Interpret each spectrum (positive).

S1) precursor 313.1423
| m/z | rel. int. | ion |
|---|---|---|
| 313.142 | 33 | precursor |
| 203.106 | 32 | C13H15O2+ |
| 189.090 | 26 | C12H13O2+ |
| 171.080 | 9 | C12H11O+ |
| 165.090 | 7 | C10H13O2+ |
| 151.075 | 64 | C9H11O2+ |
| 137.059 | 100 | C8H9O2+ |
| 123.044 | 33 | C7H7O2+ |
The ion is C19H21O4+. Confidence 1.00. RT 6.9 min.

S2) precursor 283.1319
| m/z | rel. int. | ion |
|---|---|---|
| 283.132 | 100 | precursor |
| 265.121 | 27 | C18H17O2+ |
| 250.098 | 5 |  |
| 239.106 | 5 | C16H15O2+ |
| 227.106 | 11 | C15H15O2+ |
| 189.090 | 45 | C12H13O2+ |
| 177.090 | 8 | C11H13O2+ |
| 176.083 | 8 | C11H12O2+• |
| 175.075 | 4 | C11H11O2+ |
| 174.067 | 5 |  |
| 161.095 | 21 | C11H13O+ |
| 159.080 | 41 | C11H11O+ |
| 149.059 | 4 | C9H9O2+ |
| 147.080 | 5 | C10H11O+ |
| 121.064 | 16 | C8H9O+ |
| 121.028 | 19 | C7H5O2+ |
| 107.049 | 67 | C7H7O+ |
| 99.043 | 15 | C5H7O2+ |
The ion is C18H19O3+. Confidence 1.00. RT 7.0 min.

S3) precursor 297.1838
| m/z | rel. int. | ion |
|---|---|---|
| 297.184 | 100 | precursor |
| 282.160 | 11 | C19H22O2+• |
| 282.053 | 4 |  |
| 279.102 | 6 |  |
| 269.117 | 3 |  |
| 269.078 | 3 |  |
| 265.084 | 2 |  |
| 255.101 | 3 |  |
| 251.179 | 19 | C19H23+ |
| 251.106 | 4 |  |
| 237.145 | 11 |  |
| 237.110 | 7 |  |
| 236.154 | 4 | C18H20+• |
| 209.133 | 3 | C16H17+ |
| 195.116 | 4 | C15H15+ |
| 157.100 | 2 | C12H13+ |
| 145.101 | 16 | C11H13+ |
| 95.085 | 7 | C7H11+ |
The ion is C20H25O2+. Confidence 0.99. RT 7.0 min.

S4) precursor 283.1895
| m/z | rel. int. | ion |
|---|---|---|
| 233.153 | 6 | C15H21O2+ |
| 191.143 | 10 | C13H19O+ |
| 173.132 | 6 | C13H17+ |
| 167.143 | 7 | C11H19O+ |
| 135.116 | 5 | C10H15+ |
| 133.101 | 8 | C10H13+ |
| 99.044 | 100 | C5H7O2+ |
| 71.049 | 5 | C4H7O+ |
Ion C16H27O4+, likely [M+H]+ of C16H26O4; structure open. Confidence 0.87. RT 7.2 min.

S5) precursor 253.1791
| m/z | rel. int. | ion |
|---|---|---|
| 235.168 | 100 | C15H23O2+ |
| 235.132 | 20 |  |
| 235.076 | 11 |  |
| 225.127 | 17 |  |
| 225.091 | 38 |  |
| 225.054 | 48 |  |
| 217.158 | 15 | C15H21O+ |
| 211.075 | 13 |  |
| 207.138 | 11 | C13H19O2+ |
| 197.059 | 15 |  |
| 193.158 | 13 | C13H21O+ |
| 193.122 | 14 | C12H17O2+ |
| 193.013 | 20 |  |
| 133.100 | 12 | C10H13+ |
| 105.033 | 13 | C7H5O+ |
| 95.085 | 11 | C7H11+ |
| 95.049 | 12 | C6H7O+ |
| 93.069 | 12 | C7H9+ |
The ion is C15H25O3+. Confidence 0.99. RT 7.2 min.

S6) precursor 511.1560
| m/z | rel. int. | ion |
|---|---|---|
| 511.155 | 54 | precursor |
| 287.088 | 10 | C14H16NaO5+ |
| 265.106 | 100 | C14H17O5+ |
| 247.057 | 5 | C11H12NaO5+ |
| 207.065 | 20 | C11H11O4+ |
| 149.023 | 17 | C8H5O3+ |
Ion C25H28NaO10+, likely [M+Na]+ of C25H28O10; structure open. Confidence 0.96. RT 7.2 min.
Candidates for C25H28O10 [M+Na]+, with the chance of each: CC(O)COC(=O)c1ccc(C(=O)OCC(C)OC(=O)c2ccc(C(=O)OCC(C)O)cc2)cc1, p=0.25; CC(O)COC(=O)c1ccccc1C(=O)OCC(C)OC(=O)c1ccccc1C(=O)OCC(C)O (in silico), p=0.06; other, p=0.69

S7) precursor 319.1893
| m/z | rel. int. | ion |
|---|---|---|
| 319.188 | 100 | precursor |
| 301.215 | 2 |  |
| 301.179 | 12 | C19H25O3+ |
| 291.195 | 17 | C18H27O3+ |
| 283.168 | 4 | C19H23O2+ |
| 277.143 | 2 | C16H21O4+ |
| 275.163 | 4 | C17H23O3+ |
| 273.184 | 44 | C18H25O2+ |
| 255.174 | 32 | C18H23O+ |
| 245.189 | 10 | C17H25O+ |
| 243.173 | 5 | C17H23O+ |
| 237.163 | 5 | C18H21+ |
| 229.158 | 2 | C16H21O+ |
| 227.179 | 9 | C17H23+ |
| 211.148 | 7 | C16H19+ |
| 191.106 | 3 | C12H15O2+ |
| 149.095 | 2 | C10H13O+ |
| 125.096 | 3 | C8H13O+ |
The ion is C19H27O4+. Confidence 1.00. RT 7.4 min.

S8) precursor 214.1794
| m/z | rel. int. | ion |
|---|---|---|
| 214.181 | 65 | precursor |
| 211.054 | 25 |  |
| 199.076 | 8 |  |
| 197.154 | 12 | C12H21O2+ |
| 196.169 | 100 | C12H22NO+ |
| 186.100 | 10 |  |
| 179.143 | 32 | C12H19O+ |
| 161.132 | 44 | C12H17+ |
| 149.988 | 8 |  |
| 137.132 | 12 | C10H17+ |
| 133.101 | 12 | C10H13+ |
| 111.080 | 7 | C7H11O+ |
| 109.101 | 10 | C8H13+ |
| 95.085 | 38 | C7H11+ |
| 81.070 | 15 | C6H9+ |
Ion C12H24NO2+, likely [M+H]+ of C12H23NO2; structure open. Confidence 0.74. RT 7.5 min.

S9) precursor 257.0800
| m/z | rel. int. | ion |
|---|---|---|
| 257.080 | 100 | precursor |
| 215.068 | 1 |  |
| 191.070 | 1 | C11H11O3+ |
| 179.034 | 1 | C9H7O4+ (piece *C1CC(=O)c2c(O)cc(O)cc2O1) |
| 173.059 | 1 | C11H9O2+ |
| 171.029 | 2 |  |
| 154.021 | 1 |  |
| 153.018 | 16 | C7H5O4+ |
| 151.039 | 1 | C8H7O3+ |
| 132.052 | 1 |  |
| 131.049 | 13 | C9H7O+ |
Putatively Pinocembrin (C15H12O4, [M+H]+): O=C1CC(c2ccccc2)Oc2cc(O)cc(O)c21. Class: Flavonoids. RT 7.7 min.

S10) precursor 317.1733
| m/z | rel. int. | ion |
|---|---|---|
| 317.173 | 65 | precursor |
| 299.198 | 5 |  |
| 299.163 | 93 | C19H23O3+ |
| 285.105 | 7 |  |
| 275.163 | 100 | C17H23O3+ |
| 271.205 | 8 |  |
| 257.153 | 30 | C17H21O2+ |
| 185.044 | 11 |  |
| 177.054 | 36 | C10H9O3+ |
| 175.075 | 9 | C11H11O2+ |
| 167.033 | 14 | C8H7O4+ |
| 165.127 | 21 | C11H17O+ |
| 147.116 | 22 | C11H15+ |
| 137.059 | 5 | C8H9O2+ |
| 123.044 | 21 | C7H7O2+ |
| 121.101 | 5 | C9H13+ |
| 83.049 | 8 | C5H7O+ |
Ion C19H25O4+, likely [M+H]+ of C19H24O4; structure open. Confidence 0.86. RT 7.8 min.

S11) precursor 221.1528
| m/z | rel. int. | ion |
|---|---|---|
| 221.153 | 100 | precursor |
| 215.048 | 6 |  |
| 211.053 | 5 |  |
| 203.143 | 19 | C14H19O+ |
| 203.106 | 4 |  |
| 193.158 | 4 | C13H21O+ |
| 185.132 | 5 | C14H17+ |
| 177.127 | 5 | C12H17O+ |
| 175.148 | 7 | C13H19+ |
| 165.091 | 4 | C10H13O2+ |
| 163.111 | 10 | C11H15O+ |
| 161.132 | 11 | C12H17+ |
| 161.096 | 4 | C11H13O+ |
| 147.080 | 4 | C10H11O+ |
| 137.059 | 15 | C8H9O2+ |
| 135.116 | 4 | C10H15+ |
| 123.044 | 4 | C7H7O2+ |
| 119.085 | 5 | C9H11+ |
The ion is C14H21O2+. Confidence 1.00. RT 7.8 min.

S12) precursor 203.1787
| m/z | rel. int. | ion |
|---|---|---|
| 203.179 | 100 | precursor |
| 188.082 | 3 |  |
| 175.148 | 2 | C13H19+ |
| 175.111 | 1 |  |
| 175.075 | 1 |  |
| 171.080 | 2 |  |
| 161.132 | 5 | C12H17+ |
| 159.116 | 1 | C12H15+ |
| 147.116 | 9 | C11H15+ |
| 143.085 | 1 |  |
| 133.101 | 4 | C10H13+ |
| 121.101 | 2 | C9H13+ |
| 119.085 | 3 | C9H11+ |
| 109.101 | 4 | C8H13+ |
| 107.085 | 3 | C8H11+ |
| 105.069 | 2 | C8H9+ |
| 95.085 | 5 | C7H11+ |
| 81.069 | 1 | C6H9+ |
The ion is C15H23+. Confidence 1.00. RT 8.0 min.

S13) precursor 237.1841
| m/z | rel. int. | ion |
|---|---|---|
| 237.183 | 100 | precursor |
| 219.173 | 27 | C15H23O+ |
| 219.137 | 15 |  |
| 209.132 | 6 |  |
| 209.096 | 13 |  |
| 201.163 | 16 | C15H21+ |
| 191.142 | 6 | C13H19O+ |
| 179.142 | 8 | C12H19O+ |
| 177.164 | 8 | C13H21+ |
| 177.127 | 10 | C12H17O+ |
| 163.112 | 8 | C11H15O+ |
| 161.132 | 7 | C12H17+ |
| 159.116 | 10 | C12H15+ |
| 149.132 | 6 | C11H17+ |
| 121.101 | 9 | C9H13+ |
| 109.101 | 7 | C8H13+ |
| 107.085 | 6 | C8H11+ |
| 95.085 | 6 | C7H11+ |
Ion C15H25O2+, likely [M+H]+ of C15H24O2; structure open. Confidence 0.90. RT 8.1 min.

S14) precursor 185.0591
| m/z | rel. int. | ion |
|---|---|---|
| 185.059 | 100 | precursor |
| 170.108 | 1 |  |
| 161.039 | 1 |  |
| 157.101 | 3 |  |
| 157.064 | 4 | C11H9O+ |
| 143.085 | 1 |  |
| 141.069 | 3 | C11H9+ |
| 129.069 | 4 | C10H9+ |
The ion is C12H9O2+. Confidence 1.00. RT 8.2 min.

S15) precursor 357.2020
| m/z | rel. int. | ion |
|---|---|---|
| 357.201 | 100 | precursor |
| 339.193 | 2 |  |
| 339.157 | 1 |  |
| 325.211 | 4 |  |
| 311.200 | 1 |  |
| 269.114 | 20 | C15H18NaO3+ |
| 255.171 | 3 | C16H24NaO+ |
| 109.101 | 1 | C8H13+ |
Ion C20H30NaO4+, likely [M+Na]+ of C20H30O4; structure open. Confidence 0.94. RT 8.2 min.

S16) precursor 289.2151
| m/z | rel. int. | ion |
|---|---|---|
| 289.215 | 100 | precursor |
| 279.022 | 5 |  |
| 271.205 | 14 | C19H27O+ |
| 271.168 | 12 |  |
| 271.133 | 5 |  |
| 243.210 | 61 | C18H27+ |
| 243.175 | 11 |  |
| 243.137 | 5 |  |
| 233.152 | 7 | C15H21O2+ |
| 205.121 | 6 | C13H17O2+ |
| 187.147 | 6 | C14H19+ |
| 173.132 | 5 | C13H17+ |
| 159.116 | 8 | C12H15+ |
| 147.116 | 5 | C11H15+ |
| 135.116 | 8 | C10H15+ |
| 133.101 | 5 | C10H13+ |
| 109.100 | 6 | C8H13+ |
| 107.085 | 6 | C8H11+ |
The ion is C19H29O2+. Confidence 1.00. RT 8.2 min.

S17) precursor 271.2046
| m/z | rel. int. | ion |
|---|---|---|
| 271.205 | 100 | precursor |
| 253.194 | 17 | C19H25+ |
| 243.210 | 3 | C18H27+ |
| 241.194 | 8 | C18H25+ |
| 229.158 | 2 | C16H21O+ |
| 215.142 | 6 | C15H19O+ |
| 213.163 | 10 | C16H21+ |
| 211.147 | 7 | C16H19+ |
| 199.147 | 21 | C15H19+ |
| 197.132 | 17 | C15H17+ |
| 187.147 | 6 | C14H19+ |
| 185.132 | 23 | C14H17+ |
| 183.116 | 3 | C14H15+ |
| 173.132 | 10 | C13H17+ |
| 171.116 | 3 | C13H15+ |
| 157.101 | 2 | C12H13+ |
| 155.085 | 3 | C12H11+ |
| 145.101 | 2 | C11H13+ |
The ion is C19H27O+. Confidence 1.00. RT 8.3 min.

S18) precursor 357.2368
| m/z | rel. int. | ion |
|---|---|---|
| 325.211 | 100 | C17H29N2O4+ |
| 255.169 | 35 | C13H23N2O3+ |
| 253.154 | 5 | C13H21N2O3+ |
The ion is C18H33N2O5+. Confidence 0.97. RT 8.3 min.

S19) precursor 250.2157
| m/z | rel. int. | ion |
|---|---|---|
| 250.215 | 100 | precursor |
| 235.111 | 3 |  |
| 232.172 | 4 |  |
| 232.137 | 4 |  |
| 222.065 | 3 |  |
| 209.188 | 5 | C14H25O+ |
| 208.205 | 40 | C14H26N+ |
| 194.152 | 3 | C12H20NO+ |
| 191.179 | 14 | C14H23+ |
| 138.091 | 9 | C8H12NO+ |
| 137.095 | 3 | C9H13O+ |
| 135.116 | 7 | C10H15+ |
| 121.100 | 3 | C9H13+ |
The ion is C16H28NO+. Confidence 0.99. RT 8.3 min.

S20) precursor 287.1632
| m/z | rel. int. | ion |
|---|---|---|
| 287.163 | 100 | precursor |
| 241.158 | 21 | C17H21O+ |
| 185.096 | 7 | C13H13O+ |
| 171.080 | 6 | C12H11O+ |
| 159.080 | 98 | C11H11O+ |
The ion is C18H23O3+. Likely class: Prenol lipids. Confidence 1.00. RT 8.4 min.

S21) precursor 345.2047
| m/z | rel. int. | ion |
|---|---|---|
| 345.203 | 71 | precursor |
| 327.194 | 4 | C21H27O3+ |
| 285.184 | 22 | C19H25O2+ |
| 252.058 | 5 |  |
| 227.142 | 11 | C16H19O+ |
| 203.106 | 100 | C13H15O2+ |
| 151.032 | 11 |  |
Ion C21H29O4+, likely [M+H]+ of C21H28O4; structure open. Likely class: Prenol lipids. Confidence 0.97. RT 8.4 min.
Candidates for C21H28O4 [M+H]+, with the chance of each: COC(=O)C1(C)CCCC2(C)c3cc(OC)c(C(C)=O)cc3CCC12, p=0.24; Methyl 15-hydroxy-7-oxodehydroabietate, COC(=O)C1(C)CCCC2(C)c3ccc(C(C)(C)O)cc3C(=O)CC12, p=0.12; COC(=O)C1(C)CCCC2(C)c3cc(O)c(C(C)C)cc3C(=O)CC12, p=0.04; other, p=0.60

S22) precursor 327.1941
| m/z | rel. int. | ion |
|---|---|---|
| 309.183 | 11 | C21H25O2+ |
| 309.146 | 13 |  |
| 299.126 | 7 |  |
| 295.094 | 12 |  |
| 281.151 | 7 |  |
| 267.173 | 49 | C19H23O+ |
| 267.101 | 8 |  |
| 255.169 | 13 |  |
| 211.112 | 13 | C15H15O+ |
| 210.083 | 12 |  |
| 185.095 | 100 | C13H13O+ |
| 165.054 | 22 | C9H9O3+ |
| 159.080 | 41 | C11H11O+ |
| 123.115 | 7 | C9H15+ |
| 109.101 | 21 | C8H13+ |
| 98.984 | 17 |  |
| 95.085 | 15 | C7H11+ |
| 81.069 | 13 | C6H9+ |
The ion is C21H27O3+. Confidence 1.00. RT 8.4 min.

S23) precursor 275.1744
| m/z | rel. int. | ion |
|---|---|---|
| 257.190 | 5 |  |
| 182.117 | 100 | C10H16NO2+ |
| 174.055 | 20 | C10H8NO2+ |
| 102.127 | 6 | C6H16N+ |
| 98.023 | 52 | C4H4NO2+ |
| 85.101 | 13 | C6H13+ |
Ion C16H23N2O2+, likely [M+H]+ of C16H22N2O2; structure open. Likely class: Benzene and substituted derivatives. Confidence 0.97. RT 8.5 min.

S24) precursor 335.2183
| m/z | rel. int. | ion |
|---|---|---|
| 335.218 | 100 | precursor |
| 317.208 | 13 | C18H30NaO3+ |
| 307.132 | 1 |  |
| 299.198 | 1 |  |
| 289.214 | 2 |  |
| 273.218 | 3 | C17H30NaO+ |
| 271.206 | 1 |  |
| 247.203 | 10 | C15H28NaO+ |
| 221.153 | 1 | C14H21O2+ |
| 161.132 | 1 | C12H17+ |
| 111.005 | 1 | C3H4NaO3+ |
| 109.101 | 1 | C8H13+ |
Ion C18H32NaO4+, likely [M+Na]+ of C18H32O4; structure open. Confidence 0.98. RT 8.6 min.

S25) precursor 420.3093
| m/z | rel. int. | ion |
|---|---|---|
| 336.216 | 20 | C19H30NO4+ |
| 316.247 | 13 | C17H34NO4+ |
| 252.122 | 5 | C13H18NO4+ |
| 232.154 | 48 | C11H22NO4+ |
| 148.060 | 100 | C5H10NO4+ |
| 130.049 | 13 | C5H8NO3+ |
| 105.069 | 82 | C8H9+ |
Ion C25H42NO4+, likely [M+H]+ of C25H41NO4; structure open. Likely class: Carboxylic acids and derivatives. Confidence 0.77. RT 8.7 min.

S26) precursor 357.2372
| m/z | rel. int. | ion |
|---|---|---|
| 357.237 | 20 | precursor |
| 326.214 | 11 |  |
| 325.211 | 100 | C17H29N2O4+ |
| 255.170 | 17 | C13H23N2O3+ |
The ion is C18H33N2O5+. Confidence 0.97. RT 8.8 min.

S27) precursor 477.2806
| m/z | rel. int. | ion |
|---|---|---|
| 477.282 | 98 | precursor |
| 445.256 | 6 | C24H38NaO6+ |
| 395.240 | 6 |  |
| 371.176 | 6 |  |
| 335.182 | 6 | C17H28NaO5+ |
| 291.156 | 100 | C15H24NaO4+ |
| 275.162 | 4 | C15H24NaO3+ |
| 107.049 | 5 | C7H7O+ |
Ion C25H42NaO7+, likely [M+Na]+ of C25H42O7; structure open. Confidence 0.97. RT 8.8 min.
Candidates for C25H42O7 [M+Na]+, with the chance of each: GEX1Q4, COC(C(C)O)C(C)C1OC1(C)CC(C)C=CC=C(CO)C1OC(CC(=O)O)CCC1C, p=0.06; GEX1Q2, COC(C(C)O)C(C)C1OC1(C)CC(C)(O)C=CC=C(C)C1OC(CC(=O)O)CCC1C, p=0.04; other, p=0.90

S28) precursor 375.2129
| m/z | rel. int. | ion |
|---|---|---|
| 375.213 | 100 | precursor |
| 357.204 | 2 |  |
| 331.223 | 18 | C19H32NaO3+ |
| 315.193 | 1 |  |
| 313.213 | 14 | C19H30NaO2+ |
| 273.182 | 1 | C16H26NaO2+ |
Ion C20H32NaO5+, likely [M+Na]+ of C20H32O5; structure open. Confidence 0.96. RT 8.8 min.
Candidates for C20H32O5 [M+Na]+, with the chance of each: Neorustmicin D, CCC1OC(=O)C(C)C(O)C(=O)CC(C)=CC(C)C(O)C(C)=CC1C, p=0.16; Narbonolide, CCC1OC(=O)C(C)C(=O)C(C)C(O)C(C)CC(C)C(=O)C=CC1C, p=0.08; Neorustmicin C, CCC1OC(=O)C(C)C(O)C(C)=CC(=O)CC(C)C(O)C(C)=CC1C, p=0.07; other, p=0.69

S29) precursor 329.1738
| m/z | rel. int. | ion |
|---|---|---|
| 311.200 | 9 |  |
| 311.163 | 29 | C20H23O3+ |
| 283.168 | 100 | C19H23O2+ |
| 269.189 | 8 |  |
| 268.263 | 4 |  |
| 267.173 | 29 | C19H23O+ |
| 265.158 | 40 | C19H21O+ |
| 255.174 | 12 | C18H23O+ |
| 243.137 | 5 | C16H19O2+ |
| 237.163 | 6 | C18H21+ |
| 229.121 | 5 | C15H17O2+ |
| 227.106 | 5 | C15H15O2+ |
| 225.127 | 5 | C16H17O+ |
| 223.111 | 7 | C16H15O+ |
| 213.127 | 6 | C15H17O+ |
Ion C20H25O4+, likely [M+H]+ of C20H24O4; structure open. Confidence 0.81. RT 8.8 min.

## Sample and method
Source given for the study: environmental samples
Instrument: LTQ Orbitrap Elite
Preparation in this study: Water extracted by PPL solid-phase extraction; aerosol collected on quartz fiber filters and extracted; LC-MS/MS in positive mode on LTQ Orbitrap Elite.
Setting: coastal air
Method: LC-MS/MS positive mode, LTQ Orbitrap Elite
Latitude and longitude as deposited: 32.87 N, 117.25 W
Material: aerosol
Title: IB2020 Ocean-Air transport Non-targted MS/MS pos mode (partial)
